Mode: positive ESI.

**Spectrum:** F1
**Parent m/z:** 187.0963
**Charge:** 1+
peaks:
71.0494		0.066 <C4H7O+>
79.0544		0.100 <C6H7+>
81.0700		0.499 <C6H9+>
83.0492		0.084 <C5H7O+>
85.0284		0.056 <C4H5O2+>
85.0649		0.074 <C5H9O+>
95.0855		0.252 <C7H11+>
97.0648		0.143 <C6H9O+>
99.0440		0.053 <C5H7O2+>
99.0804		0.363 <C6H11O+>
105.0700		0.110 <C8H9+>
107.0491		0.080 <C7H7O+>
107.0856		0.083 <C8H11+>
109.0648		0.500 <C7H9O+>
111.0441		0.056 <C6H7O2+>
118.0463		0.154
123.0804		0.401
125.0597		0.273 <C7H9O2+>
125.0961		0.077
126.0631		0.270
126.0913		0.260
127.0390		0.064 <C6H7O3+>
127.0753		0.265 <C7H11O2+>
133.0648		0.067 <C9H9O+>
135.0440		0.143 <C8H7O2+>
141.0910		0.711 <C8H13O2+>
142.0945		0.073
144.0255		0.062
146.0599		0.067
151.0754		0.243 <C9H11O2+>
153.0313		0.088
153.0546		0.263 <C8H9O3+>
161.0486		0.056
169.0860		0.237 <C9H13O3+>
171.0652		1.000 <C8H11O4+>
187.0963		0.053 <C9H15O4+ precursor>
-> Ion formula C9H15O4+; adduct and structure open. Estimated probability 1.00. Elutes at 0.9 min.

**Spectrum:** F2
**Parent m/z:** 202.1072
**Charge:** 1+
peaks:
55.0183		0.058 <C3H3O+>
57.0339		0.050 <C3H5O+>
67.0545		0.036
71.0494		0.049 <C4H7O+>
81.0700		0.042 <C6H9+>
83.0492		0.071 <C5H7O+>
86.0601		0.066
93.0698		0.050 <C7H9+>
95.0491		0.061 <C6H7O+>
95.0855		0.066 <C7H11+>
97.0648		0.124 <C6H9O+>
99.0440		0.080 <C5H7O2+>
99.0804		0.037
101.0596		0.099 <C5H9O2+>
109.0648		0.111 <C7H9O+>
111.0440		0.110 <C6H7O2+>
111.0804		0.087 <C7H11O+>
113.0960		0.073 <C7H13O+>
121.0647		0.129 <C8H9O+>
123.0805		0.043
125.0597		1.000 <C7H9O2+>
125.0960		0.063
126.0630		0.079
127.0753		0.040
129.0545		0.069 <C6H9O3+>
139.0753		0.221 <C8H11O2+>
141.0909		0.044 <C8H13O2+>
149.0598		0.151 <C9H9O2+>
155.0703		0.039
155.1066		0.060
167.0703		0.424 <C9H11O3+>
168.0739		0.043
184.1328		0.043
185.0808		0.675 <C9H13O4+>
186.0842		0.085
202.1073		0.064 <C9H16NO4+ precursor>
-> Ion formula C9H16NO4+; adduct and structure open. Estimated probability 1.00. Elutes at 0.8 min.

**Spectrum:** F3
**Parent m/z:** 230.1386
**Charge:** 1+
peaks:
61.0401		0.083
79.0543		0.087 <C6H7+>
81.0701		0.147 <C6H9+>
83.0491		0.106 <C5H7O+>
85.0649		0.106 <C5H9O+>
90.0913		0.089
93.0699		0.121 <C7H9+>
95.0492		0.134 <C6H7O+>
95.0855		0.155 <C7H11+>
97.0648		1.000 <C6H9O+>
99.0441		0.146 <C5H7O2+>
107.0855		0.140 <C8H11+>
109.0647		0.138 <C7H9O+>
111.0441		0.141 <C6H7O2+>
111.0804		0.162 <C7H11O+>
113.0597		0.086 <C6H9O2+>
123.0803		0.189
125.0598		0.192 <C7H9O2+>
129.0544		0.096 <C6H9O3+>
130.1226		0.182
135.0804		0.118
139.0391		0.097
139.0755		0.296 <C8H11O2+>
141.0908		0.101 <C8H13O2+>
149.0961		0.109
151.0754		0.328 <C9H11O2+>
153.0550		0.091 <C8H9O3+>
153.0909		0.148 <C9H13O2+>
165.0912		0.156 <C10H13O2+>
167.0703		0.624 <C9H11O3+>
167.1063		0.096 <C10H15O2+>
168.0739		0.092
169.0859		0.410 <C9H13O3+>
183.1008		0.183 <C10H15O3+>
193.0857		0.136
195.1017		0.137 <C11H15O3+>
-> C11H20NO4+; most likely C11H16O4 as [M+NH4]+. No structure assigned. Estimated probability 0.97. Elutes at 0.8 min.

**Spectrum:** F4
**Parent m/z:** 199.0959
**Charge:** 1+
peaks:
71.0494		0.286 <C4H7O+>
79.0544		0.069 <C6H7+>
83.0493		0.073 <C5H7O+>
86.0602		0.070
93.0699		0.344 <C7H9+>
95.0491		0.728 <C6H7O+>
97.0285		0.068 <C5H5O2+>
97.0648		0.198 <C6H9O+>
98.0601		0.090
99.0440		0.639 <C5H7O2+>
99.0804		0.140 <C6H11O+>
107.0855		0.151 <C8H11+>
109.0648		0.242 <C7H9O+>
111.0441		0.282 <C6H7O2+>
111.0804		0.282 <C7H11O+>
116.0706		0.160
117.0695		0.069 <C9H9+>
121.0648		0.258 <C8H9O+>
123.0440		0.958 <C7H7O2+>
124.0473		0.077
125.0597		0.085 <C7H9O2+>
127.0753		0.072 <C7H11O2+>
135.0804		0.643
136.0755		0.092
136.0841		0.057
139.0753		1.000 <C8H11O2+>
140.0788		0.098
141.0546		0.167 <C7H9O3+>
149.0233		0.202
153.0548		0.064 <C8H9O3+>
153.0910		0.262 <C9H13O2+>
163.0754		0.513 <C10H11O2+>
164.0689		0.141
181.0500		0.070
181.0858		0.442 <C10H13O3+>
199.0949		0.352 <C10H15O4+ precursor>
-> Ion formula C10H15O4+; adduct and structure open. Estimated probability 1.00. Elutes at 0.7 min.

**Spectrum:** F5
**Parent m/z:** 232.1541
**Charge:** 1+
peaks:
60.0812		0.104 <C3H10N+>
71.0494		0.048 <C4H7O+>
81.0701		0.035
83.0493		0.052 <C5H7O+>
85.0285		1.000 <C4H5O2+>
86.0318		0.044
87.0441		0.030
94.0651		0.031
95.0491		0.059 <C6H7O+>
95.0601		0.025
97.0283		0.025
97.0648		0.038
99.0441		0.052 <C5H7O2+>
104.1070		0.085 <C5H14NO+>
107.0856		0.038
109.0648		0.058 <C7H9O+>
111.0441		0.030
113.0597		0.042 <C6H9O2+>
123.0805		0.031
125.0599		0.035
125.0961		0.036
127.0753		0.040 <C7H11O2+>
137.0598		0.054 <C8H9O2+>
139.0387		0.023
151.0755		0.043 <C9H11O2+>
155.0703		0.046 <C8H11O3+>
157.0496		0.049
159.0654		0.026
173.0809		0.269 <C8H13O4+>
179.0704		0.038
187.0754		0.100
188.1181		0.057
197.0806		0.074
215.0700		0.049
215.0903		0.107
232.1544		0.439 <C11H22NO4+ precursor>
-> [M+H]+ of CAR 4:0, C11H21NO4 (rule-based lipid annotation). Elutes at 0.6 min.

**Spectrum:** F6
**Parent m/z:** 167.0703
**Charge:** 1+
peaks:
55.0183		0.056 <C3H3O+>
56.9652		0.032
67.0546		0.043 <C5H7+>
69.0338		0.034
71.0495		0.026
79.0544		0.104 <C6H7+>
81.0700		0.099 <C6H9+>
84.9598		0.137
85.0649		0.142 <C5H9O+>
91.0542		0.125 <C7H7+>
93.0699		0.192 <C7H9+>
95.0491		0.074 <C6H7O+>
95.0855		0.116 <C7H11+>
97.0284		0.158 <C5H5O2+>
97.0648		0.145 <C6H9O+>
97.1011		0.024
102.9702		0.028
105.0699		0.032
107.0491		0.057 <C7H7O+>
107.0855		0.173
109.0648		0.248 <C7H9O+>
110.0682		0.022
111.0804		0.090 <C7H11O+>
121.0648		0.281 <C8H9O+>
121.1012		0.088
122.0681		0.023
123.0804		0.152
125.0597		0.430 <C7H9O2+>
125.0960		0.078
126.0630		0.037
131.0855		0.054
139.0754		0.099 <C8H11O2+>
149.0598		1.000 <C9H9O2+>
149.0959		0.083
150.0633		0.111
167.0703		0.385 <C9H11O3+ precursor>
-> Ion formula C9H11O3+; adduct and structure open. Estimated probability 1.00. Elutes at 1.0 min.

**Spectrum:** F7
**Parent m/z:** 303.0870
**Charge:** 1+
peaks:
71.0495		0.070 <C4H7O+>
85.0286		0.171 <C4H5O2+>
93.0700		0.108 <C7H9+>
95.0492		0.284 <C6H7O+>
97.0284		0.116 <C5H5O2+>
97.0649		0.151 <C6H9O+>
99.0441		0.278 <C5H7O2+>
104.1071		0.361
109.0651		0.130 <C7H9O+>
123.0442		0.448 <C7H7O2+>
125.0597		0.227 <C7H9O2+>
137.0596		0.249 <C8H9O2+>
139.0394		0.210 <C7H7O3+>
140.0707		0.201
141.0916		0.119
147.0444		0.213 <C9H7O2+>
151.0390		1.000 <C8H7O3+>
151.0751		0.110 <C9H11O2+>
152.0422		0.100
153.0549		0.071 <C8H9O3+>
163.0391		0.115 <C9H7O3+>
165.0548		0.158 <C9H9O3+>
165.0911		0.109
169.0859		0.114
179.1075		0.113
181.0496		0.070 <C9H9O4+>
181.0860		0.121
182.0816		0.127
205.0871		0.089 <C12H13O3+>
215.0588		0.136
221.1170		0.120
249.1120		0.147
251.0916		0.073
267.1226		0.181
269.1024		0.186
303.0860		0.388 <C16H15O6+ precursor>
-> Ion formula C16H15O6+; adduct and structure open. Estimated probability 0.92. Elutes at 1.1 min.

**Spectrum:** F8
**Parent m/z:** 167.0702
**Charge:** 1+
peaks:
55.0183		0.089 <C3H3O+>
56.9652		0.028
67.0545		0.026 <C5H7+>
69.0337		0.071 <C4H5O+>
69.0701		0.063 <C5H9+>
79.0543		0.125 <C6H7+>
81.0700		0.070 <C6H9+>
84.9598		0.081
85.0648		0.072 <C5H9O+>
91.0542		0.042 <C7H7+>
93.0699		0.124 <C7H9+>
95.0491		0.051 <C6H7O+>
95.0855		0.035 <C7H11+>
97.0648		0.299 <C6H9O+>
107.0491		0.081 <C7H7O+>
107.0855		0.109
109.0648		0.128 <C7H9O+>
111.0804		0.170 <C7H11O+>
118.0463		0.026
121.0648		0.185 <C8H9O+>
121.1011		0.045
122.0599		0.089
123.0443		0.030 <C7H7O2+>
123.0804		0.042
125.0597		1.000 <C7H9O2+>
125.0958		0.052
126.0630		0.083
131.0855		0.031
135.0441		0.037
139.0753		0.156 <C8H11O2+>
140.1070		0.023
149.0597		0.149 <C9H9O2+>
149.0961		0.051
150.0908		0.033
153.0306		0.029
167.0701		0.186 <C9H11O3+ precursor>
-> Level 3: related to the [M+H-H2O]+ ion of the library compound, CC1(C)C2CCC1(C(=O)O)C(=O)C2, with +O -CH2 (+1.9793 Da). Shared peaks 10, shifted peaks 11. That gives C9H11O3+. The scaffold is a hypothesis. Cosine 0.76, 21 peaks. May be an in-source fragment of F2. Elutes at 0.8 min.

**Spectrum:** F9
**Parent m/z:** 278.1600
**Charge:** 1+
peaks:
81.0700		0.309 <C6H9+>
83.0493		0.253 <C5H7O+>
85.0397		0.281
86.0602		0.624
87.0442		0.814 <C4H7O2+>
89.0597		0.424 <C4H9O2+>
93.0698		0.234 <C7H9+>
95.0490		0.409 <C6H7O+>
95.0855		0.204 <C7H11+>
97.0649		0.381 <C6H9O+>
99.0439		0.549 <C5H7O2+>
101.0598		0.259 <C5H9O2+>
107.0855		0.245 <C8H11+>
109.0648		0.376 <C7H9O+>
123.0803		0.292
125.0599		0.316 <C7H9O2+>
127.0755		0.274 <C7H11O2+>
129.0544		0.204 <C6H9O3+>
131.0703		0.233 <C6H11O3+>
135.0802		0.198
137.0597		0.267 <C8H9O2+>
137.0961		0.192 <C9H13O+>
149.0234		0.320 <C8H5O3+>
151.0755		0.197 <C9H11O2+>
165.0906		0.581 <C10H13O2+>
167.0701		0.197 <C9H11O3+>
179.1065		0.609 <C11H15O2+>
183.1015		0.454 <C10H15O3+>
195.1018		0.491 <C11H15O3+>
197.1172		0.234 <C11H17O3+>
207.1015		0.764 <C12H15O3+>
219.0568		0.500
225.1126		1.000 <C12H17O4+>
236.1487		0.610 <C10H22NO5+>
243.1225		0.958 <C12H19O5+>
259.1152		0.689
-> Ion formula C12H24NO6+; adduct and structure open. Estimated probability 0.97. Elutes at 0.8 min.

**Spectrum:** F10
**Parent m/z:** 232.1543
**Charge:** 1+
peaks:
71.0494		0.211 <C4H7O+>
81.0700		0.258 <C6H9+>
83.0493		0.155 <C5H7O+>
85.0285		0.818 <C4H5O2+>
87.0441		0.210 <C4H7O2+>
93.0699		0.151 <C7H9+>
95.0491		0.434 <C6H7O+>
95.0857		0.179 <C7H11+>
97.0648		0.873 <C6H9O+>
99.0440		1.000 <C5H7O2+>
109.0647		0.372 <C7H9O+>
111.0440		0.150 <C6H7O2+>
111.0805		0.194 <C7H11O+>
113.0596		0.187 <C6H9O2+>
123.0803		0.271
125.0598		0.256 <C7H9O2+>
127.0751		0.137 <C7H11O2+>
135.0801		0.141
137.0597		0.492 <C8H9O2+>
139.0753		0.164 <C8H11O2+>
141.0545		0.148
141.0909		0.186 <C8H13O2+>
149.0962		0.124
151.0754		0.323 <C9H11O2+>
153.0909		0.136 <C9H13O2+>
155.0701		0.407 <C8H11O3+>
157.0497		0.140
167.0705		0.185
169.0861		0.210 <C9H13O3+>
173.0806		0.162 <C8H13O4+>
173.1177		0.114 <C9H17O3+>
179.0702		0.412
195.1015		0.178
197.0806		0.732
215.0908		0.417
232.1541		0.313 <C11H22NO4+ precursor>
-> Lipid: CAR 4:0 (C11H21NO4, [M+H]+). Branching and the place of the chain on the backbone are not determined. Elutes at 0.8 min.

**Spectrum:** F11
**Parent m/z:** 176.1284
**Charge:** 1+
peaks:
55.0183		0.017
55.0547		0.014
56.9653		0.010
79.0543		0.013
81.0700		0.156 <C6H9+>
85.0285		0.019
87.0441		0.012
91.0543		0.011
93.0699		0.015
95.0855		0.074 <C7H11+>
97.0648		0.837 <C6H9O+>
98.0680		0.054
99.0804		0.243 <C6H11O+>
105.0699		0.015
107.0855		0.026
111.0806		0.011
123.0804		0.096
125.0026		0.014
128.9508		0.023
131.0854		0.026
133.1012		0.051
135.9455		0.011
136.0731		0.017
141.0910		1.000 <C8H13O2+>
142.0944		0.096
146.9613		0.018
149.0597		0.011
149.0959		0.013
159.1018		0.038
-> C8H18NO3+; most likely C8H14O3 as [M+NH4]+. No structure assigned. Estimated probability 0.95. Elutes at 1.0 min.
Candidates for C8H14O3 [M+NH4]+, with the chance of each: 5-ethyl-5-[(1R)-1-hydroxyethyl]oxolan-2-one, CCC1(C(C)O)CCC(=O)O1: 0.05; 4-ethyl-5-oxohexanoic acid, CCC(CCC(=O)O)C(C)=O: 0.05; 6-(1-hydroxyethyl)-5-methyloxan-2-one, CC(O)C1OC(=O)CCC1C: 0.04; not listed: 0.86

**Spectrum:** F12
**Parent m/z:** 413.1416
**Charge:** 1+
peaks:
85.0283		0.007 <C4H5O2+>
140.0682		0.108
145.0491		0.005
185.0422		0.038 <C6H10NaO5+>
189.0521		0.063 <C9H10NaO3+>
197.0797		0.008
209.0785		0.006
213.1089		0.023 <C9H18NaO4+>
225.1102		0.018 <C10H18NaO4+>
226.1142		0.008
227.0900		0.010
227.1243		0.005
235.0567		0.005
239.0889		0.020 <C10H16NaO5+>
245.0329		0.009
250.0809		0.102 <C11H15NaO5+•>
251.0884		0.163 <C11H16NaO5+>
252.0915		0.025
365.0295		0.006
383.1313		0.006
413.1415		1.000 <C17H26NaO10+ precursor>
-> C17H26NaO10+; most likely C17H26O10 as [M+Na]+. No structure assigned. Estimated probability 0.97. Elutes at 0.8 min.
Candidates for C17H26O10 [M+Na]+, with the chance of each: COc1cc(CC(O)CO)cc(OC)c1OC1OC(CO)C(O)C(O)C1O: 0.48; not listed: 0.52

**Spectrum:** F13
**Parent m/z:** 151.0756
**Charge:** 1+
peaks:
55.0184		0.095 <C3H3O+>
55.0547		0.038
56.9652		0.126
59.0496		0.080 <C3H7O+>
67.0546		0.298 <C5H7+>
69.0337		0.036
79.0544		0.177 <C6H7+>
81.0337		0.244 <C5H5O+>
81.0700		0.281 <C6H9+>
89.0598		0.038
91.0542		0.200 <C7H7+>
93.0699		0.193 <C7H9+>
95.0491		0.180 <C6H7O+>
95.0855		0.915 <C7H11+>
96.0888		0.090
105.0337		0.054 <C7H5O+>
105.0699		0.823 <C8H9+>
106.0368		0.135
106.0731		0.091
107.0491		0.033
107.0855		0.185 <C8H11+>
109.0410		0.173
109.0648		0.343 <C7H9O+>
109.1015		0.044
110.0681		0.033
117.0386		0.048
118.0463		0.400
119.0491		0.102
122.0193		0.051
123.0804		1.000
124.0837		0.098
127.0517		0.049
128.0192		0.040
133.0648		0.345 <C9H9O+>
134.0598		0.033
151.0755		0.574 <C9H11O2+ precursor>
-> Ion formula C9H11O2+; adduct and structure open. Estimated probability 1.00. Elutes at 1.0 min.

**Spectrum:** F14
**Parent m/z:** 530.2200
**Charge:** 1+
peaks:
111.9999		0.025
137.0598		1.000 <C8H9O2+>
138.0633		0.035
140.0686		0.109
167.0704		0.921 <C9H11O3+>
168.0750		0.037
193.0835		0.038
205.1089		0.032
253.1056		0.039
260.8719		0.025
267.1189		0.205
269.0991		0.045
269.1381		0.038
283.1189		0.027
285.1667		0.359
297.1315		0.035
299.1462		0.106
303.1228		0.097 <C17H19O5+>
-> C24H36NO12+; most likely C24H32O12 as [M+NH4]+. No structure assigned. Estimated probability 0.95. Elutes at 1.1 min.

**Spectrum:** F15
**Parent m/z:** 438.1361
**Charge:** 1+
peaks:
64.9551		0.013
73.0287		0.017
123.0440		0.787 <C7H7O2+>
124.0478		0.053
139.0390		0.357 <C7H7O3+>
140.0419		0.029
140.0682		0.030
151.0389		0.147 <C8H7O3+>
155.0339		0.020
159.0441		0.061 <C10H7O2+>
163.0390		0.193 <C9H7O3+>
164.0430		0.017
177.0546		0.083 <C10H9O3+>
185.0599		0.020
187.0385		0.078 <C11H7O3+>
195.0624		0.283
201.0552		0.018
223.0941		0.024
225.1095		0.131
237.0729		0.031
239.0905		0.027
243.0658		0.033
253.0499		0.026
253.1033		0.027
265.0679		0.019
265.1100		0.028
265.1404		0.419
266.1442		0.085
267.0850		0.053 <C13H15O6+>
267.1199		0.152
271.0597		0.031
289.0703		1.000 <C15H13O6+>
290.0737		0.193
-> C20H24NO10+; most likely C20H20O10 as [M+NH4]+. No structure assigned. Estimated probability 0.94. Elutes at 1.2 min.

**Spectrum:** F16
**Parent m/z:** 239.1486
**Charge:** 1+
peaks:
59.0496		0.018
87.0441		0.018
89.0597		1.000 <C4H9O2+>
90.0630		0.053
95.0491		0.019
99.0440		0.017
105.0334		0.027
107.0702		0.026
107.0856		0.011
109.0647		0.010
111.0442		0.012
111.0803		0.012
123.0803		0.010
125.0596		0.012
133.0656		0.010
133.0859		0.381
134.0893		0.029
137.0596		0.012
151.0965		0.030
163.0753		0.025
177.1121		0.030
179.0695		0.010
195.1224		0.020
199.0636		0.010
221.0802		0.019
221.1169		0.014
239.1491		0.056 <C10H23O6+ precursor>
-> Ion formula C10H23O6+; adduct and structure open. Likely class: Organooxygen compounds. May be an in-source fragment. Estimated probability 1.00. Elutes at 0.9 min.

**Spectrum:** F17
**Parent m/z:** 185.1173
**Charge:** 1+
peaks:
57.0339		0.105 <C3H5O+>
69.0702		0.137 <C5H9+>
71.0494		0.175 <C4H7O+>
79.0544		0.225 <C6H7+>
81.0700		0.243 <C6H9+>
83.0492		0.119 <C5H7O+>
85.0648		0.631 <C5H9O+>
93.0699		0.315 <C7H9+>
95.0491		0.185 <C6H7O+>
95.0855		0.302 <C7H11+>
97.0648		0.568 <C6H9O+>
99.0440		0.177 <C5H7O2+>
101.0596		0.116 <C5H9O2+>
105.0699		0.139 <C8H9+>
107.0491		0.119 <C7H7O+>
107.0855		0.438 <C8H11+>
109.0648		0.581 <C7H9O+>
111.0441		0.160 <C6H7O2+>
111.0804		0.363 <C7H11O+>
121.0647		0.378 <C8H9O+>
121.1012		0.249
123.0804		0.345
125.0596		1.000 <C7H9O2+>
125.0960		0.326
131.0856		0.120 <C10H11+>
133.0645		0.162 <C9H9O+>
139.0753		0.369 <C8H11O2+>
139.1118		0.163 <C9H15O+>
140.0700		0.119
143.0699		0.152 <C7H11O3+>
149.0598		0.409
149.0960		0.246
151.0754		0.481 <C9H11O2+>
167.0702		0.463
167.1065		0.474 <C10H15O2+>
169.0860		0.263 <C9H13O3+>
-> Ion formula C10H17O3+; adduct and structure open. Estimated probability 0.98. Elutes at 1.0 min.

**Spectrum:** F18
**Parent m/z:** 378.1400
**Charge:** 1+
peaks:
61.0287		0.013
69.0338		0.015
85.0285		0.123 <C4H5O2+>
91.0389		0.024
95.0490		0.065 <C6H7O+>
97.0283		0.035
109.0289		0.010
123.0441		0.143 <C7H7O2+>
127.0388		0.036
140.0468		0.515 <C7H8O3+•>
141.0499		0.046
145.0493		0.050 <C6H9O4+>
155.0702		0.760 <C8H11O3+>
156.0737		0.068
167.0339		0.030
173.0809		0.033
180.0865		0.056 <C6H14NO5+>
181.0497		0.102 <C9H9O4+>
195.0633		0.011
199.0600		1.000 <C9H11O5+>
200.0633		0.097
-> [M+NH4]+ of C15H20O10: Glucosyringic acid, COc1cc(C(=O)O)cc(OC)c1OC1OC(CO)C(O)C(O)C1O, or an isomer much like it. Likely class: Tannins. Estimated probability 0.94. Elutes at 0.8 min.
Candidates for C15H20O10 [M+NH4]+, with the chance of each: Glucosyringic acid, COc1cc(C(=O)O)cc(OC)c1OC1OC(CO)C(O)C(O)C1O: 0.40; Benzoic acid + 1O, 2MeO, O-Hex, COc1cc(C(=O)OC2OC(CO)C(O)C(O)C2O)cc(OC)c1O: 0.12; not listed: 0.48

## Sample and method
Sample origin: Homo sapiens
Mass spectrometer: Q Exactive
Sample: extract: ethanol-water (9:1); material: oral cavity swab; time: day 2; method: C18 reverse phase, positive ESI, Q Exactive
Keywords: SEED, untargeted metabolomics, fecal
